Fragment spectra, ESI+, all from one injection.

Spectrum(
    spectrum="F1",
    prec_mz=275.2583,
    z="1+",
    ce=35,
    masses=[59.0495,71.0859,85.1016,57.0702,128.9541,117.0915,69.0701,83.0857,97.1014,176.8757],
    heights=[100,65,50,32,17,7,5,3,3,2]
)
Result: Likely formula C16H34O3 ([M+H]+, ion C16H35O3+). Confidence 0.99. RT = 7.5 min.
Candidates for C16H34O3 [M+H]+, with the chance of each: 1-(1-decoxypropan-2-yloxy)propan-2-ol, CCCCCCCCCCOCC(C)OCC(C)O, p=0.11 | CC(C)CCCC(C)CCOCC(C)OCC(C)O (in silico), p=0.08 | none of these, p=0.81
Annotated peaks: 57.0702 C4H9+ | 59.0495 C3H7O+ | 69.0701 C5H9+ | 71.0859 C5H11+ | 85.1016 C6H13+ | 117.0915 C6H13O2+

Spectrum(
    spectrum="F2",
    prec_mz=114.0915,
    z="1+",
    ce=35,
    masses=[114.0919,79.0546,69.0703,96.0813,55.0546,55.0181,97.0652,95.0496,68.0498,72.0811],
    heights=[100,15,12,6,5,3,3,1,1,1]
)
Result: Composition C6H12NO+; not identified further. Confidence 1.00. RT = 7.2 min.
Annotated peaks: 55.0181 C3H3O+ (loss of C3H9N) | 55.0546 C4H7+ (loss of C2H5NO) | 68.0498 C4H6N+ (loss of C2H6O) | 69.0703 C5H9+ (loss of CH3NO) | 72.0811 C4H10N+ (loss of C2H2O) | 79.0546 C6H7+ (loss of H2O + NH3) | 96.0813 C6H10N+ (loss of H2O) | 97.0652 C6H9O+ (loss of NH3) | 114.0919 C6H12NO+ precursor

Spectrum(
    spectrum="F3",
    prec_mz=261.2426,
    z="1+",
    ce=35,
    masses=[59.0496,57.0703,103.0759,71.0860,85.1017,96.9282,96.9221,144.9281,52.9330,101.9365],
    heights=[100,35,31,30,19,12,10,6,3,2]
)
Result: Likely formula C15H32O3 ([M+H]+, ion C15H33O3+). Class: Organooxygen compounds. Confidence 0.96. RT = 7.3 min.
Candidates for C15H32O3 [M+H]+, with the chance of each: 1-[2-(2-methoxyethoxy)ethoxy]decane, CCCCCCCCCCOCCOCCOC, p=0.45 | none of these, p=0.55
Annotated peaks: 57.0703 C4H9+ | 59.0496 C3H7O+ | 71.0860 C5H11+ | 85.1017 C6H13+ | 103.0759 C5H11O2+

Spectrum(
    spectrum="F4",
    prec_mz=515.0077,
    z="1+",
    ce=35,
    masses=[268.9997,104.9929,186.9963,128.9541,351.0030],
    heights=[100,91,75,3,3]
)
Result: Unknown. RT = 7.3 min

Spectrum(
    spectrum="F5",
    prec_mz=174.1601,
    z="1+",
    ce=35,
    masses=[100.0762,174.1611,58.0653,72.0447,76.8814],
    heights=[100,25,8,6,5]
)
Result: Likely formula C8H19N3O ([M+H]+, ion C8H20N3O+). Class: Carboxylic acids and derivatives. Confidence 0.98. RT = 7.3 min.
Candidates for C8H19N3O [M+H]+, with the chance of each: N-[3-(3-aminopropylamino)propyl]acetamide, CC(=O)NCCCNCCCN, p=0.28 | none of these, p=0.72
Annotated peaks: 58.0653 C3H8N+ | 72.0447 C3H6NO+ | 100.0762 C5H10NO+ (loss of C3H10N2) | 174.1611 C8H20N3O+ precursor

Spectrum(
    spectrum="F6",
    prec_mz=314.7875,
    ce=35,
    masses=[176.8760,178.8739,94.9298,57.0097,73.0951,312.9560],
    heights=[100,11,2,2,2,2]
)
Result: Not annotated. RT = 7.2 min

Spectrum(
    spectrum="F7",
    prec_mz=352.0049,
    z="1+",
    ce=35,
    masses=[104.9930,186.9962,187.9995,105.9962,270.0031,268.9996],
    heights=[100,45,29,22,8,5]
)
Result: No annotation. RT = 7.3 min

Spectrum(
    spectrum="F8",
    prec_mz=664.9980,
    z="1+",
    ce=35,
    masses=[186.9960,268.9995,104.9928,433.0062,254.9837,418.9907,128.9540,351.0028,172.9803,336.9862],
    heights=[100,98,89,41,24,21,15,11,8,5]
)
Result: No annotation. RT = 7.4 min

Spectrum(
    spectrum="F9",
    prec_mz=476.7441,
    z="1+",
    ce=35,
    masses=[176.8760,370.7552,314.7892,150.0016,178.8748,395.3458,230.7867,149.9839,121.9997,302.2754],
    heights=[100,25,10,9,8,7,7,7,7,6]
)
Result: Not annotated. RT = 7.2 min

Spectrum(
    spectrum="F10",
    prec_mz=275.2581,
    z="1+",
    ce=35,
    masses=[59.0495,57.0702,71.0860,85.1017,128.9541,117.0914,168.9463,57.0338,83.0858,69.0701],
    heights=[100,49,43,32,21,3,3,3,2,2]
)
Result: Likely formula C16H34O3 ([M+H]+, ion C16H35O3+). Confidence 0.98. RT = 7.4 min.
Candidates for C16H34O3 [M+H]+, with the chance of each: 1-(1-decoxypropan-2-yloxy)propan-2-ol, CCCCCCCCCCOCC(C)OCC(C)O, p=0.11 | CC(C)CCCC(C)CCOCC(C)OCC(C)O (in silico), p=0.08 | none of these, p=0.81
Annotated peaks: 57.0702 C4H9+ | 59.0495 C3H7O+ | 71.0860 C5H11+ | 85.1017 C6H13+

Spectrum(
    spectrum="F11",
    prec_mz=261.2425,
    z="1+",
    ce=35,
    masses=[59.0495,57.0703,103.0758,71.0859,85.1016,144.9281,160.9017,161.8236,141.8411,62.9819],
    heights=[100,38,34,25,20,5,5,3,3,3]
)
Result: Likely formula C15H32O3 ([M+H]+, ion C15H33O3+). Class: Organooxygen compounds. Confidence 0.96. RT = 7.5 min.
Candidates for C15H32O3 [M+H]+, with the chance of each: 1-[2-(2-methoxyethoxy)ethoxy]decane, CCCCCCCCCCOCCOCCOC, p=0.45 | none of these, p=0.55
Annotated peaks: 57.0703 C4H9+ | 59.0495 C3H7O+ | 71.0859 C5H11+ | 85.1016 C6H13+ | 103.0758 C5H11O2+

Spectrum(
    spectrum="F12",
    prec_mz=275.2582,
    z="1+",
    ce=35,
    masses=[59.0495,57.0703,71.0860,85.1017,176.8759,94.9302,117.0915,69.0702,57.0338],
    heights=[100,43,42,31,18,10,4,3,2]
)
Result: Likely formula C16H34O3 ([M+H]+, ion C16H35O3+). Confidence 0.99. RT = 7.2 min.
Candidates for C16H34O3 [M+H]+, with the chance of each: 1-(1-decoxypropan-2-yloxy)propan-2-ol, CCCCCCCCCCOCC(C)OCC(C)O, p=0.17 | 2-(2-decoxypropoxy)propan-1-ol, CCCCCCCCCCOC(C)COC(C)CO, p=0.04 | none of these, p=0.79
Annotated peaks: 57.0703 C4H9+ | 59.0495 C3H7O+ | 71.0860 C5H11+ | 85.1017 C6H13+ | 117.0915 C6H13O2+

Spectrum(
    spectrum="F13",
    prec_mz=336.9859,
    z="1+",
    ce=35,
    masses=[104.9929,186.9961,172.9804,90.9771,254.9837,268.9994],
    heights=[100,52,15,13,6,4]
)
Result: No annotation. RT = 7.4 min

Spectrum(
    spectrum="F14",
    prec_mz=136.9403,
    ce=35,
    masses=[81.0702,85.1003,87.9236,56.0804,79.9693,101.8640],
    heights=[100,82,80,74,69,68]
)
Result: Unassigned. RT = 7.2 min

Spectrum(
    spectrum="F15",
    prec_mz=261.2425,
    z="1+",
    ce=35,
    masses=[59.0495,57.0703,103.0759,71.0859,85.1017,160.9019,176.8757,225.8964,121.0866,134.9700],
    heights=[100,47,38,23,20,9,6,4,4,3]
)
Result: Likely formula C15H32O3 ([M+H]+, ion C15H33O3+). Class: Organooxygen compounds. Confidence 0.96. RT = 7.2 min.
Candidates for C15H32O3 [M+H]+, with the chance of each: 1-[2-(2-methoxyethoxy)ethoxy]decane, CCCCCCCCCCOCCOCCOC, p=0.45 | none of these, p=0.55
Annotated peaks: 57.0703 C4H9+ | 59.0495 C3H7O+ | 71.0859 C5H11+ | 85.1017 C6H13+ | 103.0759 C5H11O2+

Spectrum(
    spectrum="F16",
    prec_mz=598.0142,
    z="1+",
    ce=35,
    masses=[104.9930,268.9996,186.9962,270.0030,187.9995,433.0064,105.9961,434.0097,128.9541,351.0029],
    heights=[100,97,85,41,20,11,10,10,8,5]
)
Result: Unknown. RT = 7.4 min

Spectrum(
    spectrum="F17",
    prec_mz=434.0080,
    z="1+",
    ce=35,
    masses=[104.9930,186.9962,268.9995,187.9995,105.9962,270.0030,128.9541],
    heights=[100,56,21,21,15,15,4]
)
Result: Not annotated. RT = 7.4 min

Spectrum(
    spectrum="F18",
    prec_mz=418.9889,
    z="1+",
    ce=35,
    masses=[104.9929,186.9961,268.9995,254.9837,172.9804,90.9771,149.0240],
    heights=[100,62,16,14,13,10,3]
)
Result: Not annotated. RT = 7.4 min

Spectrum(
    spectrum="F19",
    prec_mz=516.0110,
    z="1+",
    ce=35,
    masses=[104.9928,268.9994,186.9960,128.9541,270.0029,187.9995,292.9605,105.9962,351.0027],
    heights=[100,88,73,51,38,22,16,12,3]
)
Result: Unassigned. RT = 7.5 min

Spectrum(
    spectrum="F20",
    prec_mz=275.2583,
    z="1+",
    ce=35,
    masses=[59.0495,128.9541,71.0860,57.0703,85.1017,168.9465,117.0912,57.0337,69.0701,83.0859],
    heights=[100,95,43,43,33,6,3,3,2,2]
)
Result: Likely formula C16H34O3 ([M+H]+, ion C16H35O3+). Confidence 0.94. RT = 7.3 min.
Candidates for C16H34O3 [M+H]+, with the chance of each: 1-(1-decoxypropan-2-yloxy)propan-2-ol, CCCCCCCCCCOCC(C)OCC(C)O, p=0.11 | CC(C)CCCC(C)CCOCC(C)OCC(C)O (in silico), p=0.08 | none of these, p=0.81
Annotated peaks: 57.0703 C4H9+ | 59.0495 C3H7O+ | 71.0860 C5H11+ | 85.1017 C6H13+

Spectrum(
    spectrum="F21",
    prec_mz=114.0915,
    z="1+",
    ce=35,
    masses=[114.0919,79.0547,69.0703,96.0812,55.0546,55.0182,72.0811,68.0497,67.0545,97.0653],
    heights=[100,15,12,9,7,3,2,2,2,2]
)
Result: Composition C6H12NO+; not identified further. Confidence 1.00. RT = 7.1 min.
Annotated peaks: 55.0182 C3H3O+ (loss of C3H9N) | 55.0546 C4H7+ (loss of C2H5NO) | 67.0545 C5H7+ (loss of CH5NO) | 68.0497 C4H6N+ (loss of C2H6O) | 69.0703 C5H9+ (loss of CH3NO) | 72.0811 C4H10N+ (loss of C2H2O) | 79.0547 C6H7+ (loss of H2O + NH3) | 96.0812 C6H10N+ (loss of H2O) | 97.0653 C6H9O+ (loss of NH3) | 114.0919 C6H12NO+ precursor

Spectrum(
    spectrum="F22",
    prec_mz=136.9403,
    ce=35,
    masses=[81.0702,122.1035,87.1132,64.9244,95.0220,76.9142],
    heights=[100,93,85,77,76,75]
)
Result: Not annotated. RT = 7.3 min

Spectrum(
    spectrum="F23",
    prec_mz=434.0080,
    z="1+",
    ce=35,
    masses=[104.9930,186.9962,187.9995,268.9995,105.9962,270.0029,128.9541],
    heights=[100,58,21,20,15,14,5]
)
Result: No confident match or formula. RT = 7.4 min

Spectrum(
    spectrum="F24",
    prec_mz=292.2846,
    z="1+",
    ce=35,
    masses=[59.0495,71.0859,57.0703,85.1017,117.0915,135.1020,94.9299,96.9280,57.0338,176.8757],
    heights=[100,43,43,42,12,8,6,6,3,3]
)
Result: Likely formula C16H34O3 ([M+NH4]+, ion C16H38NO3+). Confidence 0.95. RT = 7.2 min.
Annotated peaks: 57.0703 C4H9+ | 59.0495 C3H7O+ | 71.0859 C5H11+ | 85.1017 C6H13+ | 117.0915 C6H13O2+ | 135.1020 C6H15O3+

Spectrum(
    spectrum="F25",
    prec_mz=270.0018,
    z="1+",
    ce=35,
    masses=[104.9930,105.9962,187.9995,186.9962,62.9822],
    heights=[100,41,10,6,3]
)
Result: Unknown. RT = 7.3 min

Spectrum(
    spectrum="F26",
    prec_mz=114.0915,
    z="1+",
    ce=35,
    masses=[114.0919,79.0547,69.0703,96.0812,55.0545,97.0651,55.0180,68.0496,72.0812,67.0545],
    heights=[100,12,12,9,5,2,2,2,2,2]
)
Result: Composition C6H12NO+; not identified further. Confidence 1.00. RT = 7.5 min.
Annotated peaks: 55.0180 C3H3O+ (loss of C3H9N) | 55.0545 C4H7+ (loss of C2H5NO) | 67.0545 C5H7+ (loss of CH5NO) | 68.0496 C4H6N+ (loss of C2H6O) | 69.0703 C5H9+ (loss of CH3NO) | 72.0812 C4H10N+ (loss of C2H2O) | 79.0547 C6H7+ (loss of H2O + NH3) | 96.0812 C6H10N+ (loss of H2O) | 97.0651 C6H9O+ (loss of NH3) | 114.0919 C6H12NO+ precursor

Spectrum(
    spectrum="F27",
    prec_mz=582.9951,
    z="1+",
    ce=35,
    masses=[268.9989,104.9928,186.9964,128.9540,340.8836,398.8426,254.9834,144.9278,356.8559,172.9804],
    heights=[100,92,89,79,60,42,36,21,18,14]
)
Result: Unknown. RT = 7.5 min

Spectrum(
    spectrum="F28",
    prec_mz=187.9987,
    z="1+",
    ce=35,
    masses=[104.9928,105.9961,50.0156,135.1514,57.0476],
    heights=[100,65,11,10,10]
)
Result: Not annotated. RT = 7.5 min

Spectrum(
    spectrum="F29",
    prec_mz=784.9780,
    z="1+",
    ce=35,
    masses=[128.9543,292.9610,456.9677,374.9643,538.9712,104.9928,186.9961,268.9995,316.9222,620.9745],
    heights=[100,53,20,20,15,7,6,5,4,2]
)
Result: Unassigned. RT = 7.4 min

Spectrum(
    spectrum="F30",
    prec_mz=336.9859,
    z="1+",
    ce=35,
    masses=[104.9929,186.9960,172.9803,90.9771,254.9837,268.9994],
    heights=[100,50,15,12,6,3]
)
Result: No confident match or formula. RT = 7.4 min

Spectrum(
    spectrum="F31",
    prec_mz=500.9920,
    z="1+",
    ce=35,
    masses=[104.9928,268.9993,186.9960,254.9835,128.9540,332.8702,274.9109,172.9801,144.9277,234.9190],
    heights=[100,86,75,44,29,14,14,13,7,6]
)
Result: No confident match or formula. RT = 7.5 min

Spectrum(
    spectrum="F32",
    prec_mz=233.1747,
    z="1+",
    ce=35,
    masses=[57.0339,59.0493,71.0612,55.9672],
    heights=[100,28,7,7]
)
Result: Composition C12H25O4+; not identified further. Confidence 0.96. RT = 7.2 min.
Annotated peaks: 57.0339 C3H5O+ | 59.0493 C3H7O+

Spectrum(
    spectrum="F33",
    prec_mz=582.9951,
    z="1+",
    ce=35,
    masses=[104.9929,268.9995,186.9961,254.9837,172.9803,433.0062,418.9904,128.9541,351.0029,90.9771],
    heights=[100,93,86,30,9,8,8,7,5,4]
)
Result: Unassigned. RT = 7.4 min

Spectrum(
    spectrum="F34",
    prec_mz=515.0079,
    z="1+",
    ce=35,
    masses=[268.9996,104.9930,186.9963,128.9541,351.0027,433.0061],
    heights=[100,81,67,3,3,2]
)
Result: No confident match or formula. RT = 7.5 min

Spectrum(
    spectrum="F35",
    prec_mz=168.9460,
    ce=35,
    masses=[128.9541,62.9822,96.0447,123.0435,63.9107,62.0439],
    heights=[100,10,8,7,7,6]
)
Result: No confident match or formula. RT = 7.5 min

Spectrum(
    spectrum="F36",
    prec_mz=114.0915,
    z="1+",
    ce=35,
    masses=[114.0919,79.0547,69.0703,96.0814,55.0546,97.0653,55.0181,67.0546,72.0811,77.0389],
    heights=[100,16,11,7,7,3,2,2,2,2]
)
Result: Composition C6H12NO+; not identified further. Confidence 1.00. RT = 7.3 min.
Annotated peaks: 55.0181 C3H3O+ (loss of C3H9N) | 55.0546 C4H7+ (loss of C2H5NO) | 67.0546 C5H7+ (loss of CH5NO) | 69.0703 C5H9+ (loss of CH3NO) | 72.0811 C4H10N+ (loss of C2H2O) | 79.0547 C6H7+ (loss of H2O + NH3) | 96.0814 C6H10N+ (loss of H2O) | 97.0653 C6H9O+ (loss of NH3) | 114.0919 C6H12NO+ precursor

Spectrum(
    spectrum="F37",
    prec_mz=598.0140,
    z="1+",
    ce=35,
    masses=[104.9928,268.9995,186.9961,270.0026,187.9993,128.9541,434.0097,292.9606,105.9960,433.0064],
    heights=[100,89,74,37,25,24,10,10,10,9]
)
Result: No annotation. RT = 7.5 min

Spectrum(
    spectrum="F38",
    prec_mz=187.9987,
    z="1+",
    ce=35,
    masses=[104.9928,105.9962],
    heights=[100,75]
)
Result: No annotation. RT = 7.3 min

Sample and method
Source: Vibrio cholerae
Acquired on: Thermo Fusion Orbitrap
Sample: method: hilic pos; strain: N16961 background; material: bacterial cells; factor: mutanat; sample source: Bacterial origin
Data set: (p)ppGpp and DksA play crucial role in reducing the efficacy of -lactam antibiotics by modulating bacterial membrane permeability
